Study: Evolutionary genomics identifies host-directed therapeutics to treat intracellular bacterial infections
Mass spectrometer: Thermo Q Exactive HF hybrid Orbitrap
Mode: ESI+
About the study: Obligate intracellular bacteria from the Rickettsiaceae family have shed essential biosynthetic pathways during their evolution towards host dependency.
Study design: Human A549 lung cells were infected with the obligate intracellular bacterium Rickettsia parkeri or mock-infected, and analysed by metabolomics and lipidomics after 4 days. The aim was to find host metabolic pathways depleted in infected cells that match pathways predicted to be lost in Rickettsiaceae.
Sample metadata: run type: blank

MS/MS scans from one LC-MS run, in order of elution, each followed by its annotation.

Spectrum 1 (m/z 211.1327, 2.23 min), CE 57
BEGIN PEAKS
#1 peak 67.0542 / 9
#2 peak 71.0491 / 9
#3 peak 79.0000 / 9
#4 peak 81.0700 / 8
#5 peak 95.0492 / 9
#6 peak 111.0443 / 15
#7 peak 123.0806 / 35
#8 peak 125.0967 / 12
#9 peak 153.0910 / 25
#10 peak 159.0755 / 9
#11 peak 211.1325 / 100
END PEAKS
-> Ion formula C12H19O3+; adduct and structure open.
Peak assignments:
- 67.0542 C5H7+ (loss of C7H12O3)
- 71.0491 C4H7O+ (loss of C8H12O2)
- 81.0700 C6H9+ (loss of C6H10O3)
- 95.0492 C6H7O+ (loss of C6H12O2)
- 111.0443 C6H7O2+ (loss of C6H12O)
- 123.0806 C8H11O+ (loss of C4H8O2)
- 125.0967 C8H13O+ (loss of C4H6O2)
- 153.0910 C9H13O2+ (loss of C3H6O)
- 211.1325 precursor

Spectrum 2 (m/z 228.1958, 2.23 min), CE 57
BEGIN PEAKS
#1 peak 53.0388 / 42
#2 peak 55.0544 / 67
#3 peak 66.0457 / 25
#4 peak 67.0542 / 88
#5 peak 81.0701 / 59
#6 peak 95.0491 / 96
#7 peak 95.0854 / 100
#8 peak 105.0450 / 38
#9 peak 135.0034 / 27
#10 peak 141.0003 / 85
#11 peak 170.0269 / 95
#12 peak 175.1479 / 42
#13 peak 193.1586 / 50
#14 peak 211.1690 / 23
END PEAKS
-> Ion formula C13H26NO2+; adduct and structure open.
Peak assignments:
- 53.0388 C4H5+ (loss of C9H21NO2)
- 55.0544 C4H7+ (loss of C9H19NO2)
- 67.0542 C5H7+ (loss of C8H19NO2)
- 81.0701 C6H9+ (loss of C7H17NO2)
- 95.0491 C6H7O+ (loss of C7H19NO)
- 95.0854 C7H11+ (loss of C6H15NO2)
- 175.1479 C13H19+ (loss of 2 H2O + NH3)
- 193.1586 C13H21O+ (loss of H2O + NH3)
- 211.1690 C13H23O2+ (loss of NH3)

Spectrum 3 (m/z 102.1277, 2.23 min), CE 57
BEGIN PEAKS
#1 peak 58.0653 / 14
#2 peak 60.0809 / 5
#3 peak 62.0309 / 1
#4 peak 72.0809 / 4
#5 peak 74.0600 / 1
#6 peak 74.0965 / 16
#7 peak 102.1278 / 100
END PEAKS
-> Ion formula C6H16N+; adduct and structure open. Class: Organonitrogen compounds.
Peak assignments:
- 58.0653 C3H8N+ (loss of C3H8)
- 60.0809 C3H10N+ (loss of C3H6)
- 72.0809 C4H10N+ (loss of C2H6)
- 74.0965 C4H12N+ (loss of C2H4)
- 102.1278 precursor

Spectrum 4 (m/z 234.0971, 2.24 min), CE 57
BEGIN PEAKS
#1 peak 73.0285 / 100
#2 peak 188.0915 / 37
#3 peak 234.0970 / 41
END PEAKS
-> Ion formula C9H16NO6+; adduct and structure open.
Peak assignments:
- 73.0285 C3H5O2+ (loss of C6H11NO4)
- 188.0915 C8H14NO4+ (loss of CH2O2)
- 234.0970 precursor

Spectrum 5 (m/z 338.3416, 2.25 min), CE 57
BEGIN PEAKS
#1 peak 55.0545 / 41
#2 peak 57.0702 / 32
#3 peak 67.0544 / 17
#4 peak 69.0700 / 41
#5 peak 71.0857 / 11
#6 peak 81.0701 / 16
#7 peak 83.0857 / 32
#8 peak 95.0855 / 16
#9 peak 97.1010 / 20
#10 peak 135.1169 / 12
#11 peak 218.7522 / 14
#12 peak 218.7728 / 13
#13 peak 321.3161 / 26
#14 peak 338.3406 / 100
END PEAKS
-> Ion formula C22H44NO+; adduct and structure open.
Peak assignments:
- 55.0545 C4H7+
- 57.0702 C4H9+
- 67.0544 C5H7+
- 69.0700 C5H9+
- 71.0857 C5H11+
- 81.0701 C6H9+
- 83.0857 C6H11+
- 95.0855 C7H11+
- 97.1010 C7H13+
- 135.1169 C10H15+
- 321.3161 C22H41O+ (loss of NH3)
- 338.3406 precursor

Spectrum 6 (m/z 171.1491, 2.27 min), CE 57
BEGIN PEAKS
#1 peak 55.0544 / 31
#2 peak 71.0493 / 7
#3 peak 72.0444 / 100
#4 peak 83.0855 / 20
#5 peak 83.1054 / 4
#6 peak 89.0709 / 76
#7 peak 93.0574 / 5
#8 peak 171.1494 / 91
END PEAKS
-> Likely formula C9H18N2O ([M+H]+, ion C9H19N2O+).
Peak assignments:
- 55.0544 C4H7+ (loss of C5H12N2O)
- 71.0493 C4H7O+ (loss of C5H12N2)
- 72.0444 C3H6NO+ (loss of C6H13N)
- 83.0855 C6H11+ (loss of C3H8N2O)
- 89.0709 C3H9N2O+ (loss of C6H10)
- 171.1494 precursor
Structure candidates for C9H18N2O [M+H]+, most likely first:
- 3-Cyclohexyl-1,1-dimethylurea, CN(C)C(=O)NC1CCCCC1: 0.28
- something else: 0.72

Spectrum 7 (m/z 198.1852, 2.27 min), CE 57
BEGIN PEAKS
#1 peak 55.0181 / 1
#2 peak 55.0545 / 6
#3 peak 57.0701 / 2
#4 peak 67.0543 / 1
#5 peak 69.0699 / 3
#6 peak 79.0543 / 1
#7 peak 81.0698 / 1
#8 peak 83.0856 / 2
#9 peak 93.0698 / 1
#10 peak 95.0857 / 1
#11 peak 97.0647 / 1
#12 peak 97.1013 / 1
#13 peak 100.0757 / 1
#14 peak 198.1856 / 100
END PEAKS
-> Ion formula C12H24NO+; adduct and structure open.
Peak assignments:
- 55.0181 C3H3O+ (loss of C9H21N)
- 55.0545 C4H7+ (loss of C8H17NO)
- 57.0701 C4H9+ (loss of C8H15NO)
- 67.0543 C5H7+ (loss of C7H17NO)
- 69.0699 C5H9+ (loss of C7H15NO)
- 79.0543 C6H7+ (loss of C6H17NO)
- 81.0698 C6H9+ (loss of C6H15NO)
- 83.0856 C6H11+ (loss of C6H13NO)
- 93.0698 C7H9+ (loss of C5H15NO)
- 95.0857 C7H11+ (loss of C5H13NO)
- 97.0647 C6H9O+ (loss of C6H15N)
- 97.1013 C7H13+ (loss of C5H11NO)
- 100.0757 C5H10NO+ (loss of C7H14)
- 198.1856 precursor
Structure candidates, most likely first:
- Azacyclotridecan-2-one, O=C1CCCCCCCCCCCN1 as [M+H]+: 0.46
- 5-aminododecanoic acid, CCCCCCCC(N)CCCC(=O)O as [M+H-H2O]+: 0.03
- something else: 0.51

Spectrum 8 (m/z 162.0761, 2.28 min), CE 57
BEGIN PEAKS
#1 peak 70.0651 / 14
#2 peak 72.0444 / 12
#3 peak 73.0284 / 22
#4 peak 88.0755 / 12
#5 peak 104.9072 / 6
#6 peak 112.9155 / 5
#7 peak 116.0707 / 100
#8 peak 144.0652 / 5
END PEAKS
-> Likely formula C6H11NO4 ([M+H]+, ion C6H12NO4+). Class: Carboxylic acids and derivatives.
Peak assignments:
- 70.0651 C4H8N+ (loss of C2H4O4)
- 72.0444 C3H6NO+ (loss of C3H6O3)
- 73.0284 C3H5O2+ (loss of C3H7NO2)
- 88.0755 C4H10NO+ (loss of C2H2O3)
- 116.0707 C5H10NO2+ (loss of CH2O2)
- 144.0652 C6H10NO3+ (loss of H2O)

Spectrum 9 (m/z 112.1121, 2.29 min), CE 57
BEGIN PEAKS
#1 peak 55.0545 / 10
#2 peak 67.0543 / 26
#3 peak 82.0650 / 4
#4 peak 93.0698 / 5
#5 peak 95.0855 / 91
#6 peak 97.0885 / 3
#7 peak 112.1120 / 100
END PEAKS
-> Ion formula C7H14N+; adduct and structure open.
Peak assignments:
- 55.0545 C4H7+ (loss of C3H7N)
- 67.0543 C5H7+ (loss of C2H7N)
- 82.0650 C5H8N+ (loss of C2H6)
- 95.0855 C7H11+ (loss of NH3)
- 112.1120 precursor

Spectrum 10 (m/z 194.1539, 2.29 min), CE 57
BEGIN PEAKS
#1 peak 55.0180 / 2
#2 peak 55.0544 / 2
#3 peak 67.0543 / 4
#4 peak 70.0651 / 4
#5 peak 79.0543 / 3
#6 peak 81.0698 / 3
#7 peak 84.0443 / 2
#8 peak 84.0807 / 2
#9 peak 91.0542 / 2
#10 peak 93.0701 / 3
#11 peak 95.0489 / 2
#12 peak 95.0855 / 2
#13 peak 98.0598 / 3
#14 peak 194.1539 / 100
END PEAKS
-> Likely formula C12H19NO ([M+H]+, ion C12H20NO+).
Peak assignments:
- 55.0180 C3H3O+ (loss of C9H17N)
- 55.0544 C4H7+ (loss of C8H13NO)
- 67.0543 C5H7+ (loss of C7H13NO)
- 70.0651 C4H8N+ (loss of C8H12O)
- 79.0543 C6H7+ (loss of C6H13NO)
- 81.0698 C6H9+ (loss of C6H11NO)
- 84.0443 C4H6NO+ (loss of C8H14)
- 84.0807 C5H10N+ (loss of C7H10O)
- 91.0542 C7H7+ (loss of C5H13NO)
- 93.0701 C7H9+ (loss of C5H11NO)
- 95.0489 C6H7O+ (loss of C6H13N)
- 95.0855 C7H11+ (loss of C5H9NO)
- 98.0598 C5H8NO+ (loss of C7H12)
- 194.1539 precursor
Structure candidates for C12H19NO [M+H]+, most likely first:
- 1-azatricyclo[7.3.1.05,13]tridecan-2-one, O=C1CCC2CCCC3CCCN1C32: 0.15
- 4-methyl-9-azatricyclo[7.3.0.03,5]dodecan-8-one, CC1C2CCC(=O)N3CCCC3CC12: 0.06
- C=CCC1CCCC(=O)N2CCCC12: 0.05
- something else: 0.74

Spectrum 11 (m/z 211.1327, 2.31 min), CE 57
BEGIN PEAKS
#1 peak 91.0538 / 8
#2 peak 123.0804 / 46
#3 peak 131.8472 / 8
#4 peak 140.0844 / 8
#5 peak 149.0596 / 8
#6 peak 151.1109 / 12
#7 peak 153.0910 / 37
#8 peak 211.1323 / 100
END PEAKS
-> Ion formula C12H19O3+; adduct and structure open.
Peak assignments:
- 91.0538 C7H7+ (loss of C5H12O3)
- 123.0804 C8H11O+ (loss of C4H8O2)
- 149.0596 C9H9O2+ (loss of C3H10O)
- 151.1109 C10H15O+ (loss of C2H4O2)
- 153.0910 C9H13O2+ (loss of C3H6O)
- 211.1323 precursor

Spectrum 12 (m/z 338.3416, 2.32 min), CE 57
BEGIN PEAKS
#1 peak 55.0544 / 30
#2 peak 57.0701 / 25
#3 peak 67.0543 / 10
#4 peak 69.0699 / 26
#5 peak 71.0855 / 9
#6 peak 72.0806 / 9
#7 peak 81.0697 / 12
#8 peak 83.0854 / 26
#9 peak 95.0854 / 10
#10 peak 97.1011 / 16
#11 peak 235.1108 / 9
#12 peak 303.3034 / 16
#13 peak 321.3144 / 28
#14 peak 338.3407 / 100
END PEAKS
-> C22H43NO, [M+H]+: FA 22:1 amide or an isomer (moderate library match).
Peak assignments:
- 55.0544 C4H7+
- 57.0701 C4H9+
- 67.0543 C5H7+
- 69.0699 C5H9+
- 71.0855 C5H11+
- 81.0697 C6H9+
- 83.0854 C6H11+
- 95.0854 C7H11+
- 97.1011 C7H13+
- 321.3144 C22H41O+ (loss of NH3)
- 338.3407 precursor

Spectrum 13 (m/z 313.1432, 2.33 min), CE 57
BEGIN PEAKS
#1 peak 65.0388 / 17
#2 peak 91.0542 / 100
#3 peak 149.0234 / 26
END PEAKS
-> Ion formula C19H21O4+; adduct and structure open. Class: Benzene and substituted derivatives.
Peak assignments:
- 65.0388 C5H5+
- 91.0542 C7H7+
- 149.0234 C8H5O3+ (loss of C11H16O)

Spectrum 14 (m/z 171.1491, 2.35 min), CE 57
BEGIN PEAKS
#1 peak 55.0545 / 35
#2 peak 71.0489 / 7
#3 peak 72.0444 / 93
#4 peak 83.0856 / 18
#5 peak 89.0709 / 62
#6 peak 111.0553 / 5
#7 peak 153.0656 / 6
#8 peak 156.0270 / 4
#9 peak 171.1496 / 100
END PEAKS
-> Likely formula C9H18N2O ([M+H]+, ion C9H19N2O+).
Peak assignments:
- 55.0545 C4H7+ (loss of C5H12N2O)
- 71.0489 C4H7O+ (loss of C5H12N2)
- 72.0444 C3H6NO+ (loss of C6H13N)
- 83.0856 C6H11+ (loss of C3H8N2O)
- 89.0709 C3H9N2O+ (loss of C6H10)
- 171.1496 precursor
Structure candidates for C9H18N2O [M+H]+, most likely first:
- 3-Cyclohexyl-1,1-dimethylurea, CN(C)C(=O)NC1CCCCC1: 0.27
- something else: 0.73

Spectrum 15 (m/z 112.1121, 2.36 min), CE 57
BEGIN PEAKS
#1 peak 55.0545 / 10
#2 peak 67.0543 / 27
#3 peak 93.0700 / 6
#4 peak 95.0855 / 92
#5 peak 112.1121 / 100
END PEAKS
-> Ion formula C7H14N+; adduct and structure open.
Peak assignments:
- 55.0545 C4H7+ (loss of C3H7N)
- 67.0543 C5H7+ (loss of C2H7N)
- 95.0855 C7H11+ (loss of NH3)
- 112.1121 precursor

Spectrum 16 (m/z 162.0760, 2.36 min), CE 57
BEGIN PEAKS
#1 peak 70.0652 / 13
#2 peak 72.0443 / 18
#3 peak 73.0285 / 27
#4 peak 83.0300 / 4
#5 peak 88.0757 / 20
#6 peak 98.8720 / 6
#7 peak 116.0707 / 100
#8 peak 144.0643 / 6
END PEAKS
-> Likely formula C6H11NO4 ([M+H]+, ion C6H12NO4+). Class: Carboxylic acids and derivatives.
Peak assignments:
- 70.0652 C4H8N+ (loss of C2H4O4)
- 72.0443 C3H6NO+ (loss of C3H6O3)
- 73.0285 C3H5O2+ (loss of C3H7NO2)
- 88.0757 C4H10NO+ (loss of C2H2O3)
- 116.0707 C5H10NO2+ (loss of CH2O2)

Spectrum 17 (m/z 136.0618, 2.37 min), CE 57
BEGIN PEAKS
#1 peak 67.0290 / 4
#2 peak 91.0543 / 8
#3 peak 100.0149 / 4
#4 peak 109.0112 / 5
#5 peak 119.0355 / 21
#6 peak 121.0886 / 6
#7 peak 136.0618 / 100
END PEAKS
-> Ion formula C5H6N5+; adduct and structure open.
Peak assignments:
- 67.0290 C3H3N2+ (loss of C2H3N3)
- 119.0355 C5H3N4+ (loss of NH3)
- 136.0618 precursor

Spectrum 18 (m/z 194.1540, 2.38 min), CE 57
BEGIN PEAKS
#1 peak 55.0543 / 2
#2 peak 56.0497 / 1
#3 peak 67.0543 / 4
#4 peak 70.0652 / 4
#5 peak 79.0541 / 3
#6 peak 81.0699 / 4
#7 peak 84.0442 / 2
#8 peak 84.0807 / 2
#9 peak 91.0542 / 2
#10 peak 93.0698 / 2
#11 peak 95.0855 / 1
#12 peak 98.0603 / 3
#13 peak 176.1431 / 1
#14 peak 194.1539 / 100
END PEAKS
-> Likely formula C12H19NO ([M+H]+, ion C12H20NO+).
Peak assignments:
- 55.0543 C4H7+ (loss of C8H13NO)
- 56.0497 C3H6N+ (loss of C9H14O)
- 67.0543 C5H7+ (loss of C7H13NO)
- 70.0652 C4H8N+ (loss of C8H12O)
- 79.0541 C6H7+ (loss of C6H13NO)
- 81.0699 C6H9+ (loss of C6H11NO)
- 84.0442 C4H6NO+ (loss of C8H14)
- 84.0807 C5H10N+ (loss of C7H10O)
- 91.0542 C7H7+ (loss of C5H13NO)
- 93.0698 C7H9+ (loss of C5H11NO)
- 95.0855 C7H11+ (loss of C5H9NO)
- 98.0603 C5H8NO+ (loss of C7H12)
- 176.1431 C12H18N+ (loss of H2O)
- 194.1539 precursor
Structure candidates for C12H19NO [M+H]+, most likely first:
- 1-azatricyclo[7.3.1.05,13]tridecan-2-one, O=C1CCC2CCCC3CCCN1C32: 0.15
- 4-methyl-9-azatricyclo[7.3.0.03,5]dodecan-8-one, CC1C2CCC(=O)N3CCCC3CC12: 0.06
- C=CCC1CCCC(=O)N2CCCC12: 0.05
- something else: 0.74

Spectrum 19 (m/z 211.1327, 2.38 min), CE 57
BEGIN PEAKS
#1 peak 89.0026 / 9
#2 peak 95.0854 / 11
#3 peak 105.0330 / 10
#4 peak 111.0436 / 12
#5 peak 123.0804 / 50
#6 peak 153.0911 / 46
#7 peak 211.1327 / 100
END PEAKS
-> Ion formula C12H19O3+; adduct and structure open.
Peak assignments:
- 95.0854 C7H11+ (loss of C5H8O3)
- 105.0330 C7H5O+ (loss of C5H14O2)
- 111.0436 C6H7O2+ (loss of C6H12O)
- 123.0804 C8H11O+ (loss of C4H8O2)
- 153.0911 C9H13O2+ (loss of C3H6O)
- 211.1327 precursor

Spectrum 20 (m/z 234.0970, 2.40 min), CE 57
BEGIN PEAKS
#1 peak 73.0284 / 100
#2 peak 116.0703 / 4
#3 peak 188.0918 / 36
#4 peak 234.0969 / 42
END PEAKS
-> Ion formula C9H16NO6+; adduct and structure open. Class: Carboxylic acids and derivatives.
Peak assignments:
- 73.0284 C3H5O2+ (loss of C6H11NO4)
- 188.0918 C8H14NO4+ (loss of CH2O2)
- 234.0969 precursor
Structure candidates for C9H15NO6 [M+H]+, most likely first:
- 2-[bis(2-formyloxyethyl)amino]ethyl formate, O=COCCN(CCOC=O)CCOC=O: 0.42
- 3-[bis(2-formyloxyethyl)amino]propanoic acid, O=COCCN(CCOC=O)CCC(=O)O: 0.05
- 3-[bis(2-carboxyethyl)amino]propanoic acid, O=C(O)CCN(CCC(=O)O)CCC(=O)O: 0.04
- something else: 0.49

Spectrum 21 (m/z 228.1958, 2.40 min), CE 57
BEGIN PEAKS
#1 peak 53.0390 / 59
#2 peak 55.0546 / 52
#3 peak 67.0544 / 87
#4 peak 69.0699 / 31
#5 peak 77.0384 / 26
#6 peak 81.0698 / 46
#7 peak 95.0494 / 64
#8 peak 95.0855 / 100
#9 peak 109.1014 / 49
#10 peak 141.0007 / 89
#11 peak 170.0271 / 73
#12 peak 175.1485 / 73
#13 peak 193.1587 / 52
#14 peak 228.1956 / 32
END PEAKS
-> Ion formula C13H26NO2+; adduct and structure open.
Peak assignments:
- 53.0390 C4H5+ (loss of C9H21NO2)
- 55.0546 C4H7+ (loss of C9H19NO2)
- 67.0544 C5H7+ (loss of C8H19NO2)
- 69.0699 C5H9+ (loss of C8H17NO2)
- 77.0384 C6H5+ (loss of C7H21NO2)
- 81.0698 C6H9+ (loss of C7H17NO2)
- 95.0494 C6H7O+ (loss of C7H19NO)
- 95.0855 C7H11+ (loss of C6H15NO2)
- 109.1014 C8H13+ (loss of C5H13NO2)
- 175.1485 C13H19+ (loss of 2 H2O + NH3)
- 193.1587 C13H21O+ (loss of H2O + NH3)
- 228.1956 precursor

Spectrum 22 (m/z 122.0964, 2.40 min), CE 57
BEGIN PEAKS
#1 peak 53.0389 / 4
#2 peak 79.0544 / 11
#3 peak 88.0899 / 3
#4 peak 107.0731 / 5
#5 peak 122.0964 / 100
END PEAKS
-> Likely formula C8H11N ([M+H]+, ion C8H12N+).
Peak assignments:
- 53.0389 C4H5+ (loss of C4H7N)
- 79.0544 C6H7+ (loss of C2H5N)
- 107.0731 C7H9N+•
- 122.0964 precursor
Structure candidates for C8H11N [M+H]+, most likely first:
- 2,4-Dimethylaniline, Cc1ccc(N)c(C)c1: 0.30
- 2,5-Xylidine, Cc1ccc(C)c(N)c1: 0.10
- 2,4,6-Trimethylpyridine, Cc1cc(C)nc(C)c1: 0.07
- something else: 0.53

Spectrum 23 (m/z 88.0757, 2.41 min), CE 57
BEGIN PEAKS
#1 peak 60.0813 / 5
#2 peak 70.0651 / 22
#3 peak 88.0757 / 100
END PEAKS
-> Ion formula C4H10NO+; adduct and structure open.
Peak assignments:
- 60.0813 C3H10N+ (loss of CO)
- 70.0651 C4H8N+ (loss of H2O)
- 88.0757 precursor

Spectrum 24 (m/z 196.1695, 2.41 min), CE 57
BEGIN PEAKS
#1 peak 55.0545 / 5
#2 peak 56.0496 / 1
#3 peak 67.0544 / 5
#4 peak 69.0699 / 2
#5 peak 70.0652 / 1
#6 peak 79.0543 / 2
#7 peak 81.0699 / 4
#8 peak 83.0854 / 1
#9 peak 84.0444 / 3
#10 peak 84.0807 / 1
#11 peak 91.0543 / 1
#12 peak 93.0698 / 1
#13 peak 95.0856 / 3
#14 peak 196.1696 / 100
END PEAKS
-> Likely formula C12H21NO ([M+H]+, ion C12H22NO+).
Peak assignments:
- 55.0545 C4H7+ (loss of C8H15NO)
- 56.0496 C3H6N+ (loss of C9H16O)
- 67.0544 C5H7+ (loss of C7H15NO)
- 69.0699 C5H9+ (loss of C7H13NO)
- 70.0652 C4H8N+ (loss of C8H14O)
- 79.0543 C6H7+ (loss of C6H15NO)
- 81.0699 C6H9+ (loss of C6H13NO)
- 83.0854 C6H11+ (loss of C6H11NO)
- 84.0444 C4H6NO+ (loss of C8H16)
- 84.0807 C5H10N+ (loss of C7H12O)
- 91.0543 C7H7+ (loss of C5H15NO)
- 93.0698 C7H9+ (loss of C5H13NO)
- 95.0856 C7H11+ (loss of C5H11NO)
- 196.1696 precursor
Structure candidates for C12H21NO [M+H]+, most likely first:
- 5-[(E)-oct-1-enyl]pyrrolidin-2-one, CCCCCCC=CC1CCC(=O)N1: 0.17
- something else: 0.83

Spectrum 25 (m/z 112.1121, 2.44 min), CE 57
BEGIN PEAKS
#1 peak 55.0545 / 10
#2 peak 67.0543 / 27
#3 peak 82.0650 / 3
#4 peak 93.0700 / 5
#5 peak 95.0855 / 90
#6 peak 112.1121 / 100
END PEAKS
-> Ion formula C7H14N+; adduct and structure open.
Peak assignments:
- 55.0545 C4H7+ (loss of C3H7N)
- 67.0543 C5H7+ (loss of C2H7N)
- 95.0855 C7H11+ (loss of NH3)
- 112.1121 precursor

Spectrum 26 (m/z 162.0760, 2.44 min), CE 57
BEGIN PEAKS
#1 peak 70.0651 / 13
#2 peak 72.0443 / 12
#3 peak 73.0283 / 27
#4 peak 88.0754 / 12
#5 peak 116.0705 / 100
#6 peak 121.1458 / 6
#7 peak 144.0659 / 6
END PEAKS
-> Likely formula C6H11NO4 ([M+H]+, ion C6H12NO4+). Class: Carboxylic acids and derivatives.
Peak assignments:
- 70.0651 C4H8N+ (loss of C2H4O4)
- 72.0443 C3H6NO+ (loss of C3H6O3)
- 73.0283 C3H5O2+ (loss of C3H7NO2)
- 88.0754 C4H10NO+ (loss of C2H2O3)
- 116.0705 C5H10NO2+ (loss of CH2O2)
- 144.0659 C6H10NO3+ (loss of H2O)

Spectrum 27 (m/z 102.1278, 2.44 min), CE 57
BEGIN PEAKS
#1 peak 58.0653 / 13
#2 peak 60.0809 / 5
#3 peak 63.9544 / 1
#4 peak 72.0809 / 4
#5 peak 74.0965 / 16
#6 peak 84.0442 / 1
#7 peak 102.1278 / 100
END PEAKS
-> Ion formula C6H16N+; adduct and structure open. Class: Organonitrogen compounds.
Peak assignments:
- 58.0653 C3H8N+ (loss of C3H8)
- 60.0809 C3H10N+ (loss of C3H6)
- 72.0809 C4H10N+ (loss of C2H6)
- 74.0965 C4H12N+ (loss of C2H4)
- 102.1278 precursor

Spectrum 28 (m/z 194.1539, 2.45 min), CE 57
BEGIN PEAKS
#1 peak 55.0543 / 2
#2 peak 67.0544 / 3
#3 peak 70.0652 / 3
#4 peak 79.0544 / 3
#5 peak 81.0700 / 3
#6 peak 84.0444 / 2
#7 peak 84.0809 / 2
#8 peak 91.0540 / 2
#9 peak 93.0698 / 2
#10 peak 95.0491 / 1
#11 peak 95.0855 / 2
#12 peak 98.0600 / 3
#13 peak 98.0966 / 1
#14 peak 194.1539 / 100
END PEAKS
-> Likely formula C12H19NO ([M+H]+, ion C12H20NO+).
Peak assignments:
- 55.0543 C4H7+ (loss of C8H13NO)
- 67.0544 C5H7+ (loss of C7H13NO)
- 70.0652 C4H8N+ (loss of C8H12O)
- 79.0544 C6H7+ (loss of C6H13NO)
- 81.0700 C6H9+ (loss of C6H11NO)
- 84.0444 C4H6NO+ (loss of C8H14)
- 84.0809 C5H10N+ (loss of C7H10O)
- 91.0540 C7H7+ (loss of C5H13NO)
- 93.0698 C7H9+ (loss of C5H11NO)
- 95.0491 C6H7O+ (loss of C6H13N)
- 95.0855 C7H11+ (loss of C5H9NO)
- 98.0600 C5H8NO+ (loss of C7H12)
- 98.0966 C6H12N+ (loss of C6H8O)
- 194.1539 precursor
Structure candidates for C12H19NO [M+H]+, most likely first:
- 1-azatricyclo[7.3.1.05,13]tridecan-2-one, O=C1CCC2CCCC3CCCN1C32: 0.15
- 4-methyl-9-azatricyclo[7.3.0.03,5]dodecan-8-one, CC1C2CCC(=O)N3CCCC3CC12: 0.06
- C=CCC1CCCC(=O)N2CCCC12: 0.05
- something else: 0.74

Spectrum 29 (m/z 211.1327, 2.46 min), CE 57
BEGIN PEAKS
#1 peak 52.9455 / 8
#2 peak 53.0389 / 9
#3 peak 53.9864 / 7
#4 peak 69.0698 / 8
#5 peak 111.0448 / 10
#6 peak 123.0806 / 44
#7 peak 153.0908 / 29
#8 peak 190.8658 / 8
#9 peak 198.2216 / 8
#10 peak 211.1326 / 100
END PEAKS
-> Ion formula C12H19O3+; adduct and structure open.
Peak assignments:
- 53.0389 C4H5+ (loss of C8H14O3)
- 69.0698 C5H9+ (loss of C7H10O3)
- 111.0448 C6H7O2+ (loss of C6H12O)
- 123.0806 C8H11O+ (loss of C4H8O2)
- 153.0908 C9H13O2+ (loss of C3H6O)
- 211.1326 precursor
Structure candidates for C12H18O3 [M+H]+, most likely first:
- 1-(2,2-dimethyl-1,3-dioxolan-4-yl)hept-2-yn-1-one, CCCCC#CC(=O)C1COC(C)(C)O1: 0.05
- C=CCOCC1C2CCC3(OCCO3)C21: 0.03
- CCc1ccc(C(C)C(O)CC)oc1=O (in silico): 0.03
- something else: 0.89

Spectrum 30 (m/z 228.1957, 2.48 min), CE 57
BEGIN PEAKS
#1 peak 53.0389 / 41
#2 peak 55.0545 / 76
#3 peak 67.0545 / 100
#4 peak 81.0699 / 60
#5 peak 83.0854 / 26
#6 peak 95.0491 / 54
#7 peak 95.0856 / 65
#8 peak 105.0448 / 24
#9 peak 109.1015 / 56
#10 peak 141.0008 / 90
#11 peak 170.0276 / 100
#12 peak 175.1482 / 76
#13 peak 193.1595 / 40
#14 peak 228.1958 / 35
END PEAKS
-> Ion formula C13H26NO2+; adduct and structure open.
Peak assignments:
- 53.0389 C4H5+ (loss of C9H21NO2)
- 55.0545 C4H7+ (loss of C9H19NO2)
- 67.0545 C5H7+ (loss of C8H19NO2)
- 81.0699 C6H9+ (loss of C7H17NO2)
- 83.0854 C6H11+ (loss of C7H15NO2)
- 95.0491 C6H7O+ (loss of C7H19NO)
- 95.0856 C7H11+ (loss of C6H15NO2)
- 109.1015 C8H13+ (loss of C5H13NO2)
- 175.1482 C13H19+ (loss of 2 H2O + NH3)
- 193.1595 C13H21O+ (loss of H2O + NH3)
- 228.1958 precursor
